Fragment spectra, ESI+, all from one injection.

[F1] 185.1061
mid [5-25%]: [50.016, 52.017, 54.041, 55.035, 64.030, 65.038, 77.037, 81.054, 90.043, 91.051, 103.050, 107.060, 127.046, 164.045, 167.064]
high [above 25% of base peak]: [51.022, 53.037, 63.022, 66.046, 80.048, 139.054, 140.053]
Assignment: C12H13N2+; most likely C12H12N2 as [M+H]+. No structure assigned. It comes off at 1.9 min.
Assigned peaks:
- 139.054 C11H7+ loss of CH6N2
- 107.060 C6H7N2+ loss of C6H6
- 80.048 C5H6N+ loss of C7H7N
- 77.037 C6H5+ loss of C6H8N2
- 65.038 C5H5+ loss of C7H8N2
- 63.022 C5H3+ loss of C7H10N2
- 53.037 C4H5+ loss of C8H8N2
- 52.017 C3H2N+ loss of C9H11N
- 51.022 C4H3+ loss of C8H10N2

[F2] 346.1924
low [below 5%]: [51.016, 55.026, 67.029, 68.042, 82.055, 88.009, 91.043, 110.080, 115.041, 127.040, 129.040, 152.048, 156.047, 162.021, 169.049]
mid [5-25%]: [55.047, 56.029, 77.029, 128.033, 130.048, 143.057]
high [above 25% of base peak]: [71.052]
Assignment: Unassigned. It comes off at 1.5 min.

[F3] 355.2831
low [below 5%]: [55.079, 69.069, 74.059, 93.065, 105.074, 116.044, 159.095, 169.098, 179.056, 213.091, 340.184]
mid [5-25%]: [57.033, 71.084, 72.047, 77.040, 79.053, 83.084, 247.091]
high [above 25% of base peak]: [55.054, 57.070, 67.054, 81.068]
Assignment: Composition C21H39O4+; not identified further. It comes off at 2.5 min.
Assigned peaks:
- 83.084 C6H11+
- 79.053 C6H7+
- 77.040 C6H5+
- 71.084 C5H11+
- 67.054 C5H7+
- 57.070 C4H9+
- 57.033 C3H5O+
- 55.054 C4H7+

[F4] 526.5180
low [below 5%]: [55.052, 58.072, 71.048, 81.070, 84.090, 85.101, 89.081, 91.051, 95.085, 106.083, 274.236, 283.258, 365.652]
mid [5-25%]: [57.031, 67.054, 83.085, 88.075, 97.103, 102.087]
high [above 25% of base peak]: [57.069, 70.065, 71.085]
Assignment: Composition C33H68NO3+; not identified further. It comes off at 3.1 min.
Assigned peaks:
- 95.085 C7H11+
- 83.085 C6H11+
- 71.085 C5H11+
- 71.048 C4H7O+
- 67.054 C5H7+
- 57.069 C4H9+

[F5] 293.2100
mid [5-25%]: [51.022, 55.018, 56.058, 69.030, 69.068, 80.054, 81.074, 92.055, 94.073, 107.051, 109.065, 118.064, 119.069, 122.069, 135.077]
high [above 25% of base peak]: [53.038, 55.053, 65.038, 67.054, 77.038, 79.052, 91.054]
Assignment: C18H29O3+; most likely C18H28O3 as [M+H]+. No structure assigned. It comes off at 2.7 min.
Assigned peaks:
- 119.069 C5H11O3+ loss of C13H18
- 109.065 C7H9O+ loss of C11H20O2
- 91.054 C7H7+
- 77.038 C6H5+
- 69.068 C5H9+
- 67.054 C5H7+
- 65.038 C5H5+
- 55.053 C4H7+
- 55.018 C3H3O+
- 53.038 C4H5+
- 51.022 C4H3+

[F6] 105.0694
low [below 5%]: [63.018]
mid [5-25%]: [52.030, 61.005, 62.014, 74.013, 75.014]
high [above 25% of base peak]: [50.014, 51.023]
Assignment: Composition C8H9+; not identified further. It comes off at 1.5 min.
Assigned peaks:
- 51.023 C4H3+ loss of C4H6

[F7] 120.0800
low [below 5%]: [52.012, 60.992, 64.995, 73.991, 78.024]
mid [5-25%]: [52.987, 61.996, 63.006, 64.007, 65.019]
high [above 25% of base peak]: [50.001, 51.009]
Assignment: Composition C8H10N+; not identified further. It comes off at 1.3 min.
Assigned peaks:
- 50.001 C3N+ loss of C5H10

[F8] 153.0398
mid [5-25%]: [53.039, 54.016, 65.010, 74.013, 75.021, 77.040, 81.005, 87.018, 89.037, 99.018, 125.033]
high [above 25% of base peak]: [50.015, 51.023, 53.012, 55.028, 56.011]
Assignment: C5H5N4O2+; most likely C5H4N4O2 as [M+H]+. No structure assigned. It comes off at 1.5 min.
Assigned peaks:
- 99.018 C3H3N2O2+ loss of C2H2N2
- 87.018 C2H3N2O2+ loss of C3H2N2
- 55.028 C2H3N2+ loss of C3H2N2O2
- 53.012 C2HN2+ loss of C3H4N2O2

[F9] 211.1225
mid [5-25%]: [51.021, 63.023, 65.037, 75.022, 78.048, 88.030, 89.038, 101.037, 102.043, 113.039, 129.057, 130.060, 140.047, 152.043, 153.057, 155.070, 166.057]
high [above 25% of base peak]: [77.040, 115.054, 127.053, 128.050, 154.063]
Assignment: C14H15N2+; most likely C14H14N2 as [M+H]+. No structure assigned. It comes off at 1.4 min.
Chance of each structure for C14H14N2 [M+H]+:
- 1-propyl-9H-pyrido[3,4-b]indole, CCCc1nccc2c1[nH]c1ccccc12, p=41%
- not listed, p=59%
Assigned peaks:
- 154.063 C11H8N+ loss of C3H7N
- 128.050 C9H6N+ loss of C5H9N
- 127.053 C10H7+ loss of C4H8N2
- 115.054 C9H7+ loss of C5H8N2
- 113.039 C9H5+ loss of C5H10N2
- 101.037 C8H5+ loss of C6H10N2
- 89.038 C7H5+ loss of C7H10N2
- 77.040 C6H5+ loss of C8H10N2
- 65.037 C5H5+ loss of C9H10N2
- 63.023 C5H3+ loss of C9H12N2
- 51.021 C4H3+ loss of C10H12N2

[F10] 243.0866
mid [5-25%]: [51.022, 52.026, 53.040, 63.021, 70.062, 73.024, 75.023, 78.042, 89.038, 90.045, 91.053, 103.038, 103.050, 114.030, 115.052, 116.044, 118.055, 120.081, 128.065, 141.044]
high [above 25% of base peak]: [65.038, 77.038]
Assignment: C12H10N4O2, seen as [M+H]+; assigned to lumichrome, Cc1cc2nc3[nH]c(=O)[nH]c(=O)c3nc2cc1C. Likely class: Pteridines and derivatives. It comes off at 1.5 min.
Chance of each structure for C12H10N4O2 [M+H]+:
- lumichrome, Cc1cc2nc3[nH]c(=O)[nH]c(=O)c3nc2cc1C, p=92%
- not listed, p=8%
Assigned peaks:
- 141.044 C9H5N2+ loss of C3H6N2O2
- 116.044 C3H6N3O2+ loss of C9H5N
- 114.030 C3H4N3O2+ loss of C9H7N
- 91.053 C7H7+ loss of C5H4N4O2
- 89.038 C7H5+ loss of C5H6N4O2
- 77.038 C6H5+ phenyl
- 65.038 C5H5+ loss of C7H6N4O2
- 63.021 C5H3+ loss of C7H8N4O2
- 51.022 C4H3+ loss of C8H8N4O2

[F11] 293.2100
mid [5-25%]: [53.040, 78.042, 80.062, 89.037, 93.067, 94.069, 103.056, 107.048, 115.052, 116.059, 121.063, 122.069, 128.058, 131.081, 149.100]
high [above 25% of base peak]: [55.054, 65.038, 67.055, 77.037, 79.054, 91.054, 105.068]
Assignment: C18H29O3+; most likely C18H28O3 as [M+H]+. No structure assigned. It comes off at 1.9 min.
Assigned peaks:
- 115.052 C9H7+ loss of C9H22O3
- 107.048 C7H7O+ loss of C11H22O2
- 91.054 C7H7+
- 89.037 C7H5+
- 79.054 C6H7+
- 77.037 C6H5+
- 67.055 C5H7+
- 65.038 C5H5+
- 55.054 C4H7+
- 53.040 C4H5+

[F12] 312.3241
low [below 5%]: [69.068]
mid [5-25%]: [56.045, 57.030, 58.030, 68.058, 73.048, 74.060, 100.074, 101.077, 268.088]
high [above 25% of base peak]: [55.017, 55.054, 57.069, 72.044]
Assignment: C20H42NO+; most likely C20H41NO as [M+H]+. No structure assigned. Likely class: Fatty Acyls. It comes off at 3.5 min.
Chance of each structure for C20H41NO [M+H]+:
- N,N-dimethyloctadecanamide, CCCCCCCCCCCCCCCCCC(=O)N(C)C, p=43%
- not listed, p=57%
Assigned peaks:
- 100.074 C5H10NO+
- 74.060 C3H8NO+
- 72.044 C3H6NO+
- 58.030 C2H4NO+
- 57.069 C4H9+
- 55.054 C4H7+
- 55.017 C3H3O+

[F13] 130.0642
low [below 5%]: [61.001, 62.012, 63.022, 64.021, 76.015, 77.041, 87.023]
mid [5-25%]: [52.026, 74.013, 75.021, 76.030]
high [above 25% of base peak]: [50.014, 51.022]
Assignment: Quinoline, C9H7N, [M+H]+, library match (level 2). SMILES c1ccc2ncccc2c1. Compound class: Quinolines and derivatives. It comes off at 1.3 min.
Assigned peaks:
- 63.022 C5H3+ loss of C4H5N
- 51.022 C4H3+ loss of C5H5N

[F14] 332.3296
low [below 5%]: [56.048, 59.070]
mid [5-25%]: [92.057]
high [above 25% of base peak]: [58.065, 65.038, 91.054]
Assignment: Benzyl-dimethyl-tetradecylammonium, CCCCCCCCCCCCCC[N+](C)(C)Cc1ccccc1 or a close isomer (C23H42N, [M]+). Likely class: Benzene and substituted derivatives. It comes off at 2.9 min.
Chance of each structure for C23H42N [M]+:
- Benzyl-dimethyl-tetradecylammonium, CCCCCCCCCCCCCC[N+](C)(C)Cc1ccccc1, p=93%
- not listed, p=7%
Assigned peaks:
- 91.054 C7H7+
- 65.038 C5H5+
- 58.065 C3H8N+

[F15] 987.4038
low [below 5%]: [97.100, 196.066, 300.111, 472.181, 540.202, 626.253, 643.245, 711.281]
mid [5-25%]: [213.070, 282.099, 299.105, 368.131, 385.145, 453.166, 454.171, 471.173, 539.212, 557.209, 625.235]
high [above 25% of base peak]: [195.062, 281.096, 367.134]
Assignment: C44H68NaO23+; most likely C44H68O23 as [M+Na]+. No structure assigned. Likely class: Carboxylic acids and derivatives. It comes off at 2.3 min.
Chance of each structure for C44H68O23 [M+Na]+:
- CC(O)CC(=O)OC(C)CC(=O)OC(C)CC(=O)OC(C)CC(=O)OC(C)CC(=O)OC(C)CC(=O)OC(C)CC(=O)OC(C)CC(=O)OC(C)CC(=O)OC(C)CC(=O)OC(C)CC(=O)O (in silico), p=22%
- not listed, p=78%
Assigned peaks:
- 557.209 C22H37O16+
- 213.070 C17H9+
- 195.062 C8H12NaO4+

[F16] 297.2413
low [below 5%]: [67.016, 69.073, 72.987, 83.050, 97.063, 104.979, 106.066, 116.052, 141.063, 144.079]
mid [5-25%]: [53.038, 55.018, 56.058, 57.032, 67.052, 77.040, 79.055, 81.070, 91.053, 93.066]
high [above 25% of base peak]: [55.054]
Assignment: Composition C18H33O3+; not identified further. It comes off at 2.3 min.
Assigned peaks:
- 91.053 C7H7+
- 83.050 C5H7O+
- 81.070 C6H9+
- 79.055 C6H7+
- 57.032 C3H5O+
- 55.054 C4H7+
- 55.018 C3H3O+
- 53.038 C4H5+

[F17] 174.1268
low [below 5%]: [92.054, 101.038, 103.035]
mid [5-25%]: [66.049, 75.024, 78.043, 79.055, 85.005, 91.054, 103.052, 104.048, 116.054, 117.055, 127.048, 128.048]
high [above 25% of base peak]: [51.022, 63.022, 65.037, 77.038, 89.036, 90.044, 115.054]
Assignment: Composition C12H16N+; not identified further. It comes off at 2.9 min.
Assigned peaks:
- 115.054 C9H7+ loss of C3H9N
- 104.048 C7H6N+ loss of C5H10
- 101.038 C8H5+ loss of C4H11N
- 91.054 C7H7+ loss of C5H9N
- 79.055 C6H7+ loss of C6H9N
- 77.038 C6H5+ loss of C6H11N
- 65.037 C5H5+ loss of C7H11N
- 63.022 C5H3+ loss of C7H13N
- 51.022 C4H3+ loss of C8H13N

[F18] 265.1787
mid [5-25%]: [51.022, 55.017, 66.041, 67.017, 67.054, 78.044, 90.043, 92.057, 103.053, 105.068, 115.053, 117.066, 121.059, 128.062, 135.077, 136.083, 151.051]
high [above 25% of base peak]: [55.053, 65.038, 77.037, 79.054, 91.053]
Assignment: C16H25O3+; most likely C16H24O3 as [M+H]+. No structure assigned. It comes off at 1.6 min.
Assigned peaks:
- 115.053 C9H7+ loss of C7H18O3
- 103.053 C8H7+ loss of C8H18O3
- 91.053 C7H7+ loss of C9H18O3
- 79.054 C6H7+ loss of C10H18O3
- 77.037 C6H5+ loss of C10H20O3
- 67.054 C5H7+ loss of C11H18O3
- 67.017 C4H3O+ loss of C12H22O2
- 65.038 C5H5+
- 55.053 C4H7+
- 55.017 C3H3O+
- 51.022 C4H3+

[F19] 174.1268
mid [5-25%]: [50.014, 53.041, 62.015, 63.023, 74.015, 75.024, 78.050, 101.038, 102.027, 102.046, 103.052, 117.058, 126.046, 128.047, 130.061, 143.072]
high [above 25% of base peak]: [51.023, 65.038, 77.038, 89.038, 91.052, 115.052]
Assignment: Composition C12H16N+; not identified further. It comes off at 2.5 min.
Assigned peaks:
- 115.052 C9H7+ loss of C3H9N
- 101.038 C8H5+ loss of C4H11N
- 89.038 C7H5+ loss of C5H11N
- 77.038 C6H5+ loss of C6H11N
- 65.038 C5H5+ loss of C7H11N
- 63.023 C5H3+ loss of C7H13N
- 51.023 C4H3+ loss of C8H13N

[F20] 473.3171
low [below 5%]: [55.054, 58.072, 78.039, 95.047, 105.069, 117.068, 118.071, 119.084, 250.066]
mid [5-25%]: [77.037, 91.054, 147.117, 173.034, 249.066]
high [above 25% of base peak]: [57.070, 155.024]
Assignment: Composition C29H46O3P+; not identified further. Likely class: Benzene and substituted derivatives. It comes off at 3.1 min.
Assigned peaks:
- 249.066 C13H14O3P+
- 173.034 C7H10O3P+
- 147.117 C11H15+
- 91.054 C7H7+
- 77.037 C6H5+
- 57.070 C4H9+

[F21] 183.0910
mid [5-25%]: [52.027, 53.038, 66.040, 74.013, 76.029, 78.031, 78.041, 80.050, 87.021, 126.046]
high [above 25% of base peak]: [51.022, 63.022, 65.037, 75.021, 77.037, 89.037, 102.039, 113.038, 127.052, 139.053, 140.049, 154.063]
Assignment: C12H11N2+; most likely C12H10N2 as [M+H]+. No structure assigned. It comes off at 1.8 min.
Chance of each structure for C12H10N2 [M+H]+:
- 5,10-dihydrophenazine, c1ccc2c(c1)Nc1ccccc1N2, p=7%
- 9H-carbazol-3-amine, Nc1ccc2[nH]c3ccccc3c2c1, p=5%
- not listed, p=88%
Assigned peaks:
- 140.049 C10H6N+ loss of C2H5N
- 139.053 C11H7+ loss of CH4N2
- 113.038 C9H5+ loss of C3H6N2
- 89.037 C7H5+ loss of C5H6N2
- 80.050 C5H6N+ loss of C7H5N
- 77.037 C6H5+ loss of C6H6N2
- 65.037 C5H5+ loss of C7H6N2
- 63.022 C5H3+ loss of C7H8N2
- 53.038 C4H5+ loss of C8H6N2
- 51.022 C4H3+ loss of C8H8N2

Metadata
Organism: Antarctic bacteria
Acquired on: Agilent QTOF
Preparation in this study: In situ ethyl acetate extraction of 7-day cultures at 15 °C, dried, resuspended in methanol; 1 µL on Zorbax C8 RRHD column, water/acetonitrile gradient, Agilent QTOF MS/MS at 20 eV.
Medium: M2
Dataset: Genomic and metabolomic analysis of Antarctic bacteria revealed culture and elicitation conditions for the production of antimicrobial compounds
Keywords: Metabolome, Antarctic, Bacteria
